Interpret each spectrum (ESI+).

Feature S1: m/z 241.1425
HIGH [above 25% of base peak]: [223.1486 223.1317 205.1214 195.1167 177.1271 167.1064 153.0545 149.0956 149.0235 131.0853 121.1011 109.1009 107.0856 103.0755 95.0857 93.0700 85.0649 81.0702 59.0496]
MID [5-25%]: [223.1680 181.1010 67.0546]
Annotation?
C13H21O4+; most likely C13H20O4 as [M+H]+. No structure assigned. Estimated probability 0.89. Eluted at 484 s.
Assigned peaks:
59.0496 C3H7O+
67.0546 C5H7+
81.0702 C6H9+
85.0649 C5H9O+
93.0700 C7H9+
95.0857 C7H11+
103.0755 C5H11O2+
107.0856 C8H11+
109.1009 C8H13+
121.1011 C9H13+
131.0853 C10H11+
149.0956 C10H13O+ (loss of C3H8O3)
153.0545 C8H9O3+ (loss of C5H12O)
167.1064 C10H15O2+ (loss of C3H6O2)
177.1271 C12H17O+ (loss of CH2O2 + H2O)
205.1214 C13H17O2+ (loss of 2 H2O)
223.1317 C13H19O3+ (loss of H2O)

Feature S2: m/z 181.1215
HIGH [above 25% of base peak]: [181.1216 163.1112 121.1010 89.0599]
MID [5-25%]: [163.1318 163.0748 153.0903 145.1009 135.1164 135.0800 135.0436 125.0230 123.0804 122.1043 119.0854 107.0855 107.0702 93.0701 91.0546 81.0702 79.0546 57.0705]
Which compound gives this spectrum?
Composition C11H17O2+; not identified further. Estimated probability 1.00. Eluted at 484 s.
Assigned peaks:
57.0705 C4H9+
79.0546 C6H7+
81.0702 C6H9+
91.0546 C7H7+ (loss of C4H10O2)
93.0701 C7H9+ (loss of C4H8O2)
107.0855 C8H11+ (loss of C3H6O2)
119.0854 C9H11+ (loss of C2H6O2)
121.1010 C9H13+ (loss of C2H4O2)
123.0804 C8H11O+ (loss of C3H6O)
135.0800 C9H11O+ (loss of C2H6O)
135.1164 C10H15+ (loss of CH2O2)
145.1009 C11H13+ (loss of 2 H2O)
153.0903 C9H13O2+ (loss of C2H4)
163.1112 C11H15O+ (loss of H2O)
181.1216 C11H17O2+ precursor

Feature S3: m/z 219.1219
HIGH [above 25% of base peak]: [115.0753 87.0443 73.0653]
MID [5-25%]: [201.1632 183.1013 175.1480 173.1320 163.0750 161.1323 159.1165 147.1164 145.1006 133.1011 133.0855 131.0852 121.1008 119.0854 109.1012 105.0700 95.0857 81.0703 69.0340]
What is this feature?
C10H19O5+; most likely C10H18O5 as [M+H]+. No structure assigned. Estimated probability 0.97. Eluted at 482 s.
Assigned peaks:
69.0340 C4H5O+
73.0653 C4H9O+
81.0703 C6H9+
87.0443 C4H7O2+
95.0857 C7H11+
105.0700 C8H9+
109.1012 C8H13+
115.0753 C6H11O2+
119.0854 C9H11+
121.1008 C9H13+ (loss of CH6O5)
133.0855 C6H13O3+ (loss of C4H6O2)
183.1013 C10H15O3+ (loss of 2 H2O)
Structure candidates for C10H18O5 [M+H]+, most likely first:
3-(3-hydroxyhexanoyloxy)butanoic acid, CCCC(O)CC(=O)OC(C)CC(=O)O (0.15)
3-(3-hydroxybutanoyloxy)hexanoic acid, CCCC(CC(=O)O)OC(=O)CC(C)O (0.03)
other (0.82)

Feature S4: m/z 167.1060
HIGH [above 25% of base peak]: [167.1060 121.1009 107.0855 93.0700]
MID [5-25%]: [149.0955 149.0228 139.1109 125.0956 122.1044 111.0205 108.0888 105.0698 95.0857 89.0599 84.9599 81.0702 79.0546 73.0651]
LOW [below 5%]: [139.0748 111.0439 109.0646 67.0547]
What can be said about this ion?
Composition C10H15O2+; not identified further. Estimated probability 1.00. Eluted at 482 s.
Assigned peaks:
73.0651 C4H9O+ (loss of C6H6O)
79.0546 C6H7+ (loss of C4H8O2)
81.0702 C6H9+ (loss of C4H6O2)
93.0700 C7H9+ (loss of C3H6O2)
95.0857 C7H11+ (loss of C3H4O2)
105.0698 C8H9+ (loss of C2H6O2)
107.0855 C8H11+ (loss of C2H4O2)
109.0646 C7H9O+ (loss of C3H6O)
121.1009 C9H13+ (loss of CH2O2)
125.0956 C8H13O+ (loss of C2H2O)
139.1109 C9H15O+ (loss of CO)
149.0955 C10H13O+ (loss of H2O)
167.1060 C10H15O2+ precursor

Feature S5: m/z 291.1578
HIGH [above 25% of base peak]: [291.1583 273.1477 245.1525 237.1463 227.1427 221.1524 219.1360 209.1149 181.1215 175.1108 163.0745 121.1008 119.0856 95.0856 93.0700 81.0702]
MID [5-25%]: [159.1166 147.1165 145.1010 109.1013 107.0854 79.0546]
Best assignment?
Composition C17H23O4+; not identified further. Estimated probability 0.98. Eluted at 483 s.
Assigned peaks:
79.0546 C6H7+
81.0702 C6H9+
93.0700 C7H9+
95.0856 C7H11+
107.0854 C8H11+
109.1013 C8H13+
119.0856 C9H11+
121.1008 C9H13+
145.1010 C11H13+
147.1165 C11H15+
159.1166 C12H15+
163.0745 C10H11O2+
175.1108 C12H15O+
181.1215 C11H17O2+
221.1524 C14H21O2+ (loss of C3H2O2)
227.1427 C16H19O+ (loss of CH2O2 + H2O)
245.1525 C16H21O2+ (loss of CH2O2)
273.1477 C17H21O3+ (loss of H2O)
291.1583 C17H23O4+ precursor

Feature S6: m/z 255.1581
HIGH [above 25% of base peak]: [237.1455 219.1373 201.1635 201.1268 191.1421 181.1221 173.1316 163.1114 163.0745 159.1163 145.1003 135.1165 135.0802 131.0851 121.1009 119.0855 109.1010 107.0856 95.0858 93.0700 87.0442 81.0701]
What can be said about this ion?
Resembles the [M+H-H2O]+ spectrum of Dihydroartemisinin (CC1CCC2C(C)C(O)OC3OC4(C)CCC1C32OO4, m/z 267.1591); the precursor differs by -C. Ion formula C14H23O4+. The link is tentative. Eluted at 483 s.
Assigned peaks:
81.0701 C6H9+
93.0700 C7H9+
95.0858 C7H11+
107.0856 C8H11+
109.1010 C8H13+
119.0855 C9H11+
121.1009 C9H13+
131.0851 C10H11+
135.0802 C9H11O+
135.1165 C10H15+
145.1003 C11H13+
159.1163 C12H15+ (loss of C2H8O4)
163.1114 C11H15O+ (loss of C3H8O3)
173.1316 C13H17+ (loss of CH6O4)
191.1421 C13H19O+ (loss of CH2O2 + H2O)
201.1268 C14H17O+ (loss of 3 H2O)
219.1373 C14H19O2+ (loss of 2 H2O)

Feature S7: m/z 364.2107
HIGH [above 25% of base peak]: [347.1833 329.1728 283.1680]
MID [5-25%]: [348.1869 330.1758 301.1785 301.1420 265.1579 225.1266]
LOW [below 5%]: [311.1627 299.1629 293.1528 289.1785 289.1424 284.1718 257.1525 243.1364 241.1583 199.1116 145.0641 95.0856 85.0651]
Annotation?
C20H30NO5+; most likely C20H26O5 as [M+NH4]+. No structure assigned. Estimated probability 0.99. Eluted at 483 s.
Assigned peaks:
265.1579 C19H21O+ (loss of CH9NO4)
283.1680 C19H23O2+ (loss of CH7NO3)
289.1424 C17H21O4+ (loss of C3H9NO)
301.1420 C18H21O4+ (loss of C2H9NO)
301.1785 C19H25O3+ (loss of CH5NO2)
329.1728 C20H25O4+ (loss of H2O + NH3)
347.1833 C20H27O5+ (loss of NH3)

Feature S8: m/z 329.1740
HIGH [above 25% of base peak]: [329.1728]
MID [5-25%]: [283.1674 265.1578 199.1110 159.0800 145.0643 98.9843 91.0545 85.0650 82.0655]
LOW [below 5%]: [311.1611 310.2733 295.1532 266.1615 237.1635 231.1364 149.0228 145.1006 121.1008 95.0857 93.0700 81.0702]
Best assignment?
Composition C20H25O4+; not identified further. Estimated probability 1.00. Eluted at 482 s.
Assigned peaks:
81.0702 C6H9+
85.0650 C5H9O+
91.0545 C7H7+
93.0700 C7H9+
95.0857 C7H11+
121.1008 C9H13+
145.0643 C10H9O+
145.1006 C11H13+
149.0228 C8H5O3+
159.0800 C11H11O+
199.1110 C14H15O+
237.1635 C18H21+ (loss of C2H4O4)
265.1578 C19H21O+ (loss of CH2O2 + H2O)
329.1728 C20H25O4+ precursor

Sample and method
Organisms in the study include: Bacteria, Fungi
Mass spectrometer: Q Exactive Plus
Material: building material coupon swab
Setting: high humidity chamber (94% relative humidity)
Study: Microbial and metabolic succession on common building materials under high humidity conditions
